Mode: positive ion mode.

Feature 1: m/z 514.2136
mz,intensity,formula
69.0342,166,C4H5O+
69.0707,185,C5H9+
70.0660,187,
81.0341,152,C5H5O+
85.0292,859,C4H5O2+
86.0971,237,
87.0084,293,C3H3O3+
97.0290,380,C5H5O2+
105.0189,999,C3H5O4+
109.0290,188,C6H5O2+
111.0446,313,C6H7O2+
123.0444,151,C7H7O2+
127.0395,827,C6H7O3+
145.0499,458,C6H9O4+
159.0289,141,C6H7O5+
183.0655,157,C9H11O4+
231.0502,616,C9H11O7+
249.0610,681,C9H13O8+
Annotation: The ion is C20H36NO14+. RT = 443 s

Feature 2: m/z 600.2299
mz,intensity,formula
69.0343,42,C4H5O+
85.0291,160,C4H5O2+
97.0291,35,
127.0395,35,
199.0757,32,
213.0914,151,C14H13O2+
214.0949,26,
227.0707,134,C14H11O3+
228.0743,23,
241.0864,382,C15H13O3+
242.0907,88,
259.0971,999,C15H15O4+
260.1005,188,
283.0975,38,
301.1079,19,
385.1294,18,
421.1504,469,C21H25O9+ loss of C6H13NO5
422.1538,137,
Annotation: Ion C27H38NO14+, likely [M+NH4]+ of C27H34O14; structure open. RT = 444 s

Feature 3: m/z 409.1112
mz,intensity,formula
84.0450,7,
86.0972,5,
136.0759,31,
203.0531,53,C6H12NaO6+
233.0929,6,
247.0589,56,C11H12NaO5+ loss of C6H10O5
248.0610,6,
278.1136,15,
303.0831,7,
345.0952,18,C16H18NaO7+ loss of CH2O2 + H2O
347.1098,41,
348.1145,7,
349.0909,12,C15H18NaO8+ loss of C2H4O2
363.1060,250,C16H20NaO8+ loss of CH2O2
364.1103,48,
391.1013,18,C17H20NaO9+ loss of H2O
409.1115,999,C17H22NaO10+ (precursor)
Annotation: Ion C17H22NaO10+, likely [M+Na]+ of C17H22O10; structure open. RT = 444 s

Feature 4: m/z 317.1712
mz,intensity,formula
83.0611,312,C4H7N2+
83.0863,122,C6H11+
84.0451,879,C4H6NO+
97.1019,281,C7H13+
101.0716,164,C4H9N2O+
102.0556,160,C4H8NO2+
107.0862,89,C8H11+
125.0967,195,C8H13O+ loss of C6H12N2O5
129.0664,599,C5H9N2O2+ loss of C9H16O4
130.0504,999,C5H8NO3+ loss of C9H17NO3
147.0767,401,C5H11N2O3+ loss of C9H14O3
170.1180,458,C9H16NO2+ loss of C5H9NO4
188.1288,136,C9H18NO3+ loss of C5H7NO3
189.1128,133,C9H17O4+ loss of C5H8N2O2
281.1502,419,C14H21N2O4+ loss of 2 H2O
299.1616,271,C14H23N2O5+ loss of H2O
300.1408,116,
317.1730,266,C14H25N2O6+ (precursor)
Annotation: Ion C14H25N2O6+, likely [M+H]+ of C14H24N2O6; structure open. Class: Carboxylic acids and derivatives. RT = 445 s.
Ranked candidates for C14H24N2O6 [M+H]+: NC(=O)CCC(NC(=O)CCCCCCCC(=O)O)C(=O)O (in silico) 0.20; none of these 0.80

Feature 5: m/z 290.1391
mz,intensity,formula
71.0500,15,
79.0549,19,
91.0549,18,
93.0706,33,
95.0863,15,
101.0603,17,
107.0861,19,
120.0815,49,C8H10N+ loss of C8H10O4
138.0917,29,
147.0812,21,
166.0867,999,C9H12NO2+ loss of C7H8O2
167.0902,131,
191.1436,16,
219.1382,29,
237.1487,37,
244.1334,35,
255.1594,17,
290.1390,396,C16H20NO4+ (precursor)
Annotation: Ion C16H20NO4+, likely [M+H]+ of C16H19NO4; structure open. RT = 445 s

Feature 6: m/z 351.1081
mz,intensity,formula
69.0343,249,C4H5O+
81.0343,257,C5H5O+
85.0291,182,C4H5O2+
91.0549,999,C7H7+
92.0582,89,
97.0291,838,C5H5O2+
99.0448,108,C5H7O2+
109.0290,334,C6H5O2+
117.0705,251,C9H9+
127.0395,371,C6H7O3+
145.0499,185,C6H9O4+
145.0650,371,C10H9O+
161.0603,136,C10H9O2+ loss of C7H10O6
171.0445,131,C11H7O2+ loss of C6H12O6
179.0708,276,C10H11O3+ loss of C7H8O5
189.0554,191,C11H9O3+ loss of C6H10O5
333.0971,110,
351.1074,104,C17H19O8+ (precursor)
Annotation: The ion is C17H19O8+. RT = 445 s

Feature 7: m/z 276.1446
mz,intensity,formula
55.0551,116,C4H7+
60.0453,999,C2H6NO+
83.0862,122,C6H11+ loss of C6H11NO6
88.0399,189,C3H6NO2+ loss of C9H16O4
97.1018,338,C7H13+ loss of C5H9NO6
106.0505,901,C3H8NO3+ loss of C9H14O3
107.0861,70,C8H11+ loss of C4H11NO6
125.0967,263,C8H13O+ loss of C4H9NO5
189.1125,141,C9H17O4+ loss of C3H5NO2
194.1181,375,C11H16NO2+ loss of CH6O4
195.1212,74,
212.1287,409,C11H18NO3+ loss of CH2O2 + H2O
213.1320,84,
230.1398,185,C11H20NO4+ loss of CH2O2
240.1234,133,C12H18NO4+ loss of 2 H2O
258.1342,765,C12H20NO5+ loss of H2O
259.1377,136,
276.1449,78,C12H22NO6+ (precursor)
Annotation: Ion C12H22NO6+, likely [M+H]+ of C12H21NO6; structure open. RT = 448 s.
Ranked candidates for C12H21NO6 [M+H]+: O=C(O)CCCCCCCC(=O)NC(CO)C(=O)O (in silico) 0.14; none of these 0.86

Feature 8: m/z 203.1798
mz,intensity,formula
67.0550,75,C5H7+ loss of C10H16
69.0707,123,C5H9+ loss of C10H14
81.0706,136,C6H9+ loss of C9H14
91.0549,76,C7H7+ loss of C8H16
93.0706,93,C7H9+ loss of C8H14
95.0862,349,C7H11+ loss of C8H12
105.0705,377,C8H9+ loss of C7H14
107.0862,174,C8H11+ loss of C7H12
109.1018,314,C8H13+ loss of C7H10
119.0861,443,C9H11+ loss of C6H12
121.1017,151,C9H13+ loss of C6H10
123.1173,81,C9H15+ loss of C6H8
133.1016,290,C10H13+ loss of C5H10
136.0621,198,
147.1172,764,C11H15+ loss of C4H8
148.1204,120,
161.1329,179,C12H17+ loss of C3H6
203.1799,999,C15H23+ (precursor)
Annotation: The ion is C15H23+. RT = 448 s

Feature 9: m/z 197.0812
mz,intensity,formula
73.0293,53,C3H5O2+ loss of C7H8O2
81.0706,48,C6H9+ loss of C4H4O4
86.0611,50,
91.0550,999,C7H7+ loss of C3H6O4
92.0583,104,
107.0497,57,C7H7O+ loss of C3H6O3
114.0555,60,
125.0605,61,C7H9O2+ loss of C3H4O2
137.0600,71,C8H9O2+ loss of C2H4O2
147.0444,135,C9H7O2+ loss of CH6O2
151.0394,180,C8H7O3+ loss of C2H6O
151.0756,55,C9H11O2+ loss of CH2O2
152.0709,66,
152.1072,96,
155.0817,108,
179.0701,113,
180.0646,54,
180.1021,141,
Annotation: The ion is C10H13O4+. Possibly formed in the source. RT = 449 s

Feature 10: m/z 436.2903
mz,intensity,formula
85.0292,130,C4H5O2+
95.0863,133,C7H11+
105.0706,115,C8H9+
107.0862,77,C8H11+
109.1018,182,C8H13+
119.0861,154,C9H11+
121.1017,83,C9H13+
123.1174,102,C9H15+
133.1017,92,C10H13+
145.0499,131,C6H9O4+
147.1172,490,C11H15+
149.1329,120,C11H17+
161.1329,75,C12H17+
163.0607,68,C6H11O5+
203.1801,999,C15H23+
204.1834,207,
221.1906,944,C15H25O+
222.1941,179,
Annotation: Ion C21H42NO8+, likely [M+NH4]+ of C21H38O8; structure open. Class: Prenol lipids. RT = 449 s

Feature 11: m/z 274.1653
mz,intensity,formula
82.0659,45,C5H8N+ loss of C8H16O5
86.0607,110,C4H8NO+ loss of C9H16O4
87.0448,201,C4H7O2+ loss of C9H17NO3
95.0862,58,C7H11+ loss of C6H13NO5
105.0706,43,C8H9+ loss of C5H15NO5
107.0498,169,C7H7O+ loss of C6H17NO4
112.0763,88,C6H10NO+ loss of C7H14O4
114.0555,999,C5H8NO2+ loss of C8H16O3
115.0590,58,
125.1075,65,
142.0503,398,C6H8NO3+ loss of C7H16O2
160.0609,673,C6H10NO4+ loss of C7H14O
161.0645,53,
169.0981,41,
221.1539,35,
229.0979,37,
239.1650,80,
274.1658,303,C13H24NO5+ (precursor)
Annotation: Ion C13H24NO5+, likely [M+H]+ of C13H23NO5; structure open. Class: Carboxylic acids and derivatives. RT = 452 s.
Ranked candidates for C13H23NO5 [M+H]+: CCCCCC(=O)CC(NCCCC(=O)O)C(=O)O (in silico) 0.21; none of these 0.79

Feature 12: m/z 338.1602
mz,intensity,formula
69.0342,108,C4H5O+
81.0341,95,C5H5O+
85.0290,90,C4H5O2+
91.0548,94,C7H7+
97.0291,122,C5H5O2+
99.0446,86,C5H7O2+
107.0493,108,C7H7O+
109.0289,100,C6H5O2+
117.0338,93,C8H5O+
127.0396,247,C6H7O3+
137.0598,76,C8H9O2+
145.0288,485,C9H5O2+ loss of C8H19NO4
150.0918,118,C9H12NO+ loss of C8H12O5
174.0911,78,
177.0551,999,C10H9O3+ loss of C7H15NO3
192.0655,82,C10H10NO3+ loss of C7H14O3
321.1477,88,
338.1595,499,C17H24NO6+ (precursor)
Annotation: The ion is C17H24NO6+. RT = 454 s

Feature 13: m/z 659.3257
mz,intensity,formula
72.0816,999,C4H10N+
73.0850,42,
102.0557,66,C4H8NO2+
114.0556,53,C5H8NO2+
143.1182,113,C7H15N2O+
148.0608,81,C5H10NO4+
171.1133,62,C8H15N2O2+
183.1134,52,C9H15N2O2+
185.0926,248,C8H13N2O3+
201.1239,73,C9H17N2O3+
229.1187,65,C10H17N2O4+
256.1662,114,C12H22N3O3+
284.1612,240,C13H22N3O4+
376.1720,63,
413.2043,397,
414.2069,90,
512.2731,225,
513.2762,95,
Annotation: Ion C28H47N6O12+, likely [M+H]+ of C28H46N6O12; structure open. Class: Carboxylic acids and derivatives. RT = 458 s.
Ranked candidates for C28H46N6O12 [M+H]+: CC(=O)NC(C)C(=O)NC(C)C(=O)NC(C(=O)NC(CCC(=O)O)C(=O)NC(C(=O)NC(CCC(=O)O)C(=O)O)C(C)C)C(C)C (in silico) 0.12; none of these 0.88

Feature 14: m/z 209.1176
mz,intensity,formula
71.0500,252,C4H7O+ loss of C8H10O2
79.0550,309,C6H7+ loss of C6H10O3
83.0499,255,C5H7O+ loss of C7H10O2
91.0549,256,C7H7+ loss of C5H10O3
93.0706,471,C7H9+ loss of C5H8O3
107.0861,417,C8H11+ loss of C4H6O3
109.0654,284,C7H9O+ loss of C5H8O2
121.0653,999,C8H9O+ loss of C4H8O2
121.1017,324,C9H13+ loss of C3H4O3
122.0601,222,
131.0860,743,C10H11+ loss of C2H6O3
145.1017,320,C11H13+ loss of CH2O2 + H2O
149.0602,390,C9H9O2+ loss of C3H8O
149.0965,810,C10H13O+ loss of C2H4O2
163.1122,296,C11H15O+ loss of CH2O2
177.0551,875,
191.1065,332,
209.1171,734,C12H17O3+ (precursor)
Annotation: The ion is C12H17O3+. RT = 459 s

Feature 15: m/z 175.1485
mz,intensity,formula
69.0707,95,C5H9+ loss of C8H10
81.0707,140,C6H9+ loss of C7H10
91.0549,95,C7H7+ loss of C6H12
93.0706,52,C7H9+ loss of C6H10
95.0863,84,C7H11+ loss of C6H8
105.0705,334,C8H9+ loss of C5H10
106.0737,40,
107.0862,74,C8H11+ loss of C5H8
119.0861,602,C9H11+ loss of C4H8
120.0895,95,
130.0656,40,
131.0860,47,C10H11+ loss of C3H8
133.1017,386,C10H13+ loss of C3H6
134.1050,69,
147.1173,109,C11H15+ loss of C2H4
148.0762,31,
158.0817,45,
175.1487,999,C13H19+ (precursor)
Annotation: The ion is C13H19+. RT = 460 s.
Ranked candidates for C13H20O [M+H-H2O]+: 2,5,5-trimethyl-1,3,6,7-tetrahydronaphthalen-2-ol, CC1(O)CC=C2C(=CCCC2(C)C)C1 0.12; CC1=CC2=CC(O)CC(C)(C)C2CC1 (in silico) 0.03; none of these 0.85

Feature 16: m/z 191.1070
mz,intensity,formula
58.0660,148,
91.0549,291,C7H7+ loss of C5H8O2
93.0706,176,C7H9+ loss of C5H6O2
105.0705,602,C8H9+ loss of C4H6O2
107.0861,252,C8H11+ loss of C4H4O2
117.0701,150,C9H9+ loss of C3H6O2
119.0860,220,C9H11+ loss of C3H4O2
121.1016,175,C9H13+ loss of C3H2O2
131.0498,147,C9H7O+ loss of C3H8O
131.0860,999,C10H11+ loss of C2H4O2
132.0893,153,
133.0653,944,C9H9O+ loss of C3H6O
133.1015,407,C10H13+ loss of C2H2O2
145.1016,639,C11H13+ loss of CH2O2
149.0964,156,C10H13O+ loss of C2H2O
163.1124,151,C11H15O+ loss of CO
173.1329,322,
191.1066,527,C12H15O2+ (precursor)
Annotation: The ion is C12H15O2+. Co-elutes with scan 14, which gives this ion as a fragment: possibly formed in the source. RT = 461 s

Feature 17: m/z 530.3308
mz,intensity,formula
60.0453,14,
60.0566,32,
69.0707,43,C5H9+
70.0659,88,C4H8N+
86.0972,999,C5H12N+
87.1004,47,
112.0874,29,
115.0872,19,
116.0712,49,C5H10NO2+
130.0976,15,
156.1134,49,C7H14N3O+
158.0929,46,C6H12N3O2+
175.1195,135,C6H15N4O2+
199.1812,21,
225.1240,72,C11H17N2O3+
243.1349,29,
271.1769,47,C12H23N4O3+
530.3313,774,C23H44N7O7+ (precursor)
Annotation: The ion is C23H44N7O7+. RT = 462 s

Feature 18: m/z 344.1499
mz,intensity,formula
70.0660,28,
89.0604,62,
107.0497,999,C7H7O+
108.0530,75,
133.0863,26,
137.0599,29,
149.0600,31,
151.0395,50,C8H7O3+ loss of C11H15NO2
157.0652,75,C11H9O+ loss of C8H13NO4
175.0759,30,
192.1024,48,C11H14NO2+ loss of C8H8O3
220.0974,747,C12H14NO3+ loss of C7H8O2
221.1008,93,
238.1080,90,C12H16NO4+ loss of C7H6O
326.1394,132,C19H20NO4+ loss of H2O
327.1430,37,
327.2017,65,
344.1496,514,C19H22NO5+ (precursor)
Annotation: The ion is C19H22NO5+. RT = 462 s

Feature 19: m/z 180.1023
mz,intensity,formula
79.0550,80,C6H7+ loss of C4H7NO2
81.0706,77,C6H9+ loss of C4H5NO2
85.0291,66,C4H5O2+ loss of C6H9N
91.0548,59,C7H7+ loss of C3H7NO2
93.0706,123,C7H9+ loss of C3H5NO2
107.0860,67,C8H11+ loss of C2H3NO2
121.0651,194,C8H9O+ loss of C2H5NO
121.1017,195,C9H13+ loss of CHNO2
135.0807,71,C9H11O+ loss of CH3NO
135.0919,163,
135.1172,83,
137.0602,59,C8H9O2+ loss of C2H5N
138.0916,58,C8H12NO+ loss of C2H2O
152.1074,67,C9H14NO+ loss of CO
162.0916,541,C10H12NO+ loss of H2O
163.0957,59,
163.1119,95,
180.1022,999,C10H14NO2+ (precursor)
Annotation: The ion is C10H14NO2+. RT = 463 s

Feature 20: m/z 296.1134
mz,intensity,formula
85.0292,310,C4H5O2+
88.0764,89,C4H10NO+
91.0549,120,C7H7+
107.0497,283,C7H7O+ loss of C7H11NO5
117.0703,80,C9H9+ loss of C5H9NO6
120.0813,999,C8H10N+ loss of C6H8O6
121.0848,107,
131.0496,71,C9H7O+ loss of C5H11NO5
133.0652,107,C9H9O+ loss of C5H9NO5
137.0603,177,C8H9O2+ loss of C6H9NO4
140.0347,90,C6H6NO3+ loss of C8H12O3
166.0867,462,C9H12NO2+ loss of C5H6O4
184.0197,109,
201.0555,88,C12H9O3+ loss of C2H9NO3
250.1086,87,C13H16NO4+ loss of CH2O2
278.1399,86,
279.0870,150,C14H15O6+ loss of NH3
279.1372,72,
Annotation: Ion C14H18NO6+, likely [M+H]+ of C14H17NO6; structure open. Class: Carboxylic acids and derivatives. RT = 463 s

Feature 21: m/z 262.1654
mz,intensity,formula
71.0497,55,C4H7O+ loss of C8H17NO4
85.0290,55,C4H5O2+ loss of C8H19NO3
93.0703,59,C7H9+ loss of C5H15NO5
96.0815,126,C6H10N+ loss of C6H14O5
98.0607,528,C5H8NO+ loss of C7H16O4
105.0703,62,C8H9+ loss of C4H15NO5
106.0506,140,C3H8NO3+ loss of C9H16O2
107.0498,134,C7H7O+ loss of C5H17NO4
110.0970,251,C7H12N+ loss of C5H12O5
111.0444,52,C6H7O2+ loss of C6H17NO3
120.0812,148,C8H10N+ loss of C4H14O5
130.0502,106,C5H8NO3+ loss of C7H16O2
138.0918,584,C8H12NO+ loss of C4H12O4
140.0710,121,C7H10NO2+ loss of C5H14O3
158.0602,111,
166.0867,999,C9H12NO2+ loss of C3H12O3
245.1286,122,
262.1641,400,C12H24NO5+ (precursor)
Annotation: Ion C12H24NO5+, likely [M+H]+ of C12H23NO5; structure open. RT = 465 s

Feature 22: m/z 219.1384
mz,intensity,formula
81.0707,283,C6H9+ loss of C8H10O2
91.0549,351,C7H7+ loss of C7H12O2
93.0707,299,C7H9+ loss of C7H10O2
95.0862,274,C7H11+ loss of C7H8O2
105.0705,373,C8H9+ loss of C6H10O2
107.0861,299,C8H11+ loss of C6H8O2
117.0704,408,C9H9+ loss of C5H10O2
119.0860,414,C9H11+ loss of C5H8O2
122.0606,364,
131.0860,458,C10H11+ loss of C4H8O2
133.1019,287,C10H13+ loss of C4H6O2
145.1015,488,C11H13+ loss of C3H6O2
159.1173,999,C12H15+ loss of C2H4O2
173.1330,584,C13H17+ loss of CH2O2
201.1283,345,C14H17O+ loss of H2O
201.1641,318,
203.1436,264,
219.1382,868,C14H19O2+ (precursor)
Annotation: The ion is C14H19O2+. RT = 465 s

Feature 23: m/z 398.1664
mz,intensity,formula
69.0343,205,C4H5O+
70.0660,164,
73.0656,126,C4H9O+
81.0343,181,C5H5O+
85.0291,882,C4H5O2+
87.0084,264,C3H3O3+
97.0291,325,C5H5O2+
99.0448,202,C5H7O2+
103.0395,302,C4H7O3+
105.0189,631,C3H5O4+
109.0290,280,C6H5O2+
127.0395,999,C6H7O3+
137.0600,101,C8H9O2+
145.0499,437,C6H9O4+
159.0293,131,C6H7O5+
163.0603,143,C6H11O5+
231.0505,316,
249.0610,171,C9H13O8+ loss of C6H15NO3
Annotation: Ion C15H28NO11+, likely [M+NH4]+ of C15H24O11; structure open. RT = 465 s

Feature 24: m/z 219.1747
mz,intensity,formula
81.0706,160,C6H9+ loss of C9H14O
91.0549,223,C7H7+ loss of C8H16O
93.0706,163,C7H9+ loss of C8H14O
95.0498,206,C6H7O+ loss of C9H16
105.0706,200,C8H9+ loss of C7H14O
117.0703,249,C9H9+ loss of C6H14O
119.0859,194,C9H11+ loss of C6H12O
122.0605,355,
131.0860,295,C10H11+ loss of C5H12O
145.1017,202,C11H13+ loss of C4H10O
159.1170,367,C12H15+ loss of C3H8O
173.1328,295,C13H17+ loss of C2H6O
178.1229,197,
201.0752,153,
201.1276,190,
201.1639,153,C15H21+ loss of H2O
203.1433,165,C14H19O+ loss of CH4
219.1745,999,C15H23O+ (precursor)
Annotation: The ion is C15H23O+. RT = 466 s

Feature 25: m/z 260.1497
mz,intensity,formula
60.0453,355,C2H6NO+
67.0551,288,C5H7+ loss of C7H15NO5
81.0705,81,C6H9+ loss of C6H13NO5
88.0401,153,C3H6NO2+ loss of C9H16O3
91.0549,74,C7H7+ loss of C5H15NO5
106.0505,999,C3H8NO3+ loss of C9H14O2
107.0497,80,C7H7O+ loss of C5H15NO4
109.1018,383,C8H13+ loss of C4H9NO5
137.0603,334,C8H9O2+ loss of C4H13NO3
147.0916,166,
149.0237,77,
166.0867,314,C9H12NO2+ loss of C3H10O3
173.1185,130,C9H17O3+ loss of C3H5NO2
189.1393,150,
219.1136,204,
232.0977,66,
242.1395,98,C12H20NO4+ loss of H2O
243.1128,166,
Annotation: Ion C12H22NO5+, likely [M+H]+ of C12H21NO5; structure open. RT = 466 s

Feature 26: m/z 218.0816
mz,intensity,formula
95.0499,999,C6H7O+ loss of C6H5NO2
117.0705,110,C9H9+ loss of C3H3NO3
130.0656,213,C9H8N+ loss of C3H4O3
143.0733,114,C10H9N+•
144.0813,507,C10H10N+ loss of C2H2O3
146.0604,181,C9H8NO+ loss of C3H4O2
154.0656,135,C11H8N+ loss of CH2O2 + H2O
160.0761,261,C10H10NO+ loss of C2H2O2
172.0762,674,C11H10NO+ loss of CH2O2
173.0797,139,
176.0710,300,C10H10NO2+ loss of C2H2O
182.0604,108,C12H8NO+ loss of 2 H2O
188.0712,142,C11H10NO2+ loss of CH2O
190.0869,257,C11H12NO2+ loss of CO
200.0712,689,C12H10NO2+ loss of H2O
201.0745,155,
202.0867,171,
218.0819,416,C12H12NO3+ (precursor)
Annotation: The ion is C12H12NO3+. RT = 468 s

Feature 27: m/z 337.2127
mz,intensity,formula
69.0707,46,C5H9+
74.0068,34,
86.0972,999,C5H12N+
87.1005,66,
95.0863,46,C7H11+
107.0498,801,C7H7O+
108.0531,70,
136.0762,27,
170.1003,25,
177.0333,93,
219.0437,32,
231.1710,621,C11H23N2O3+ loss of C7H6O
232.1743,102,
273.1278,29,
301.1224,154,
302.1277,39,
319.1333,34,
337.2125,130,C18H29N2O4+ (precursor)
Annotation: Ion C18H29N2O4+, likely [M+H]+ of C18H28N2O4; structure open. Class: Carboxylic acids and derivatives. RT = 468 s

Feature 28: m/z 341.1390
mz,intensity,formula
85.0291,140,C4H5O2+
105.0706,141,C8H9+
107.0499,170,C7H7O+
133.0655,136,C9H9O+
136.0622,284,
137.0598,999,C8H9O2+
161.0599,252,C10H9O2+ loss of C10H12O3
163.0604,131,C6H11O5+ loss of C14H10
175.0758,292,C11H11O2+ loss of C9H10O3
187.0759,314,C12H11O2+ loss of C8H10O3
217.0859,121,
219.0811,104,C16H11O+ loss of C4H10O4
251.1069,142,C17H15O2+ loss of C3H6O3
279.1023,110,C18H15O3+ loss of C2H6O2
291.1033,174,C19H15O3+ loss of CH6O2
311.1281,247,
323.1283,188,
341.1387,295,C20H21O5+ (precursor)
Annotation: The ion is C20H21O5+. RT = 469 s

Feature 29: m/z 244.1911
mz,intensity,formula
55.0551,78,C4H7+ loss of C9H19NO3
58.0661,59,
69.0343,61,C4H5O+ loss of C9H21NO2
69.0708,92,C5H9+ loss of C8H17NO3
70.0660,143,
81.0342,62,C5H5O+ loss of C8H21NO2
83.0499,119,C5H7O+ loss of C8H19NO2
84.0813,50,
85.0291,49,C4H5O2+ loss of C9H21NO
86.0972,264,
88.0764,128,
97.0293,89,C5H5O2+ loss of C8H21NO
109.0291,54,C6H5O2+ loss of C7H21NO
188.0175,73,
208.1697,65,C13H22NO+ loss of 2 H2O
226.1808,384,C13H24NO2+ loss of H2O
227.1845,75,
244.1915,999,C13H26NO3+ (precursor)
Annotation: The ion is C13H26NO3+. RT = 470 s

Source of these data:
Sample origin: Cyrtopodium glutiniferum
Mass spectrometer: Q Exactive Plus
Preparation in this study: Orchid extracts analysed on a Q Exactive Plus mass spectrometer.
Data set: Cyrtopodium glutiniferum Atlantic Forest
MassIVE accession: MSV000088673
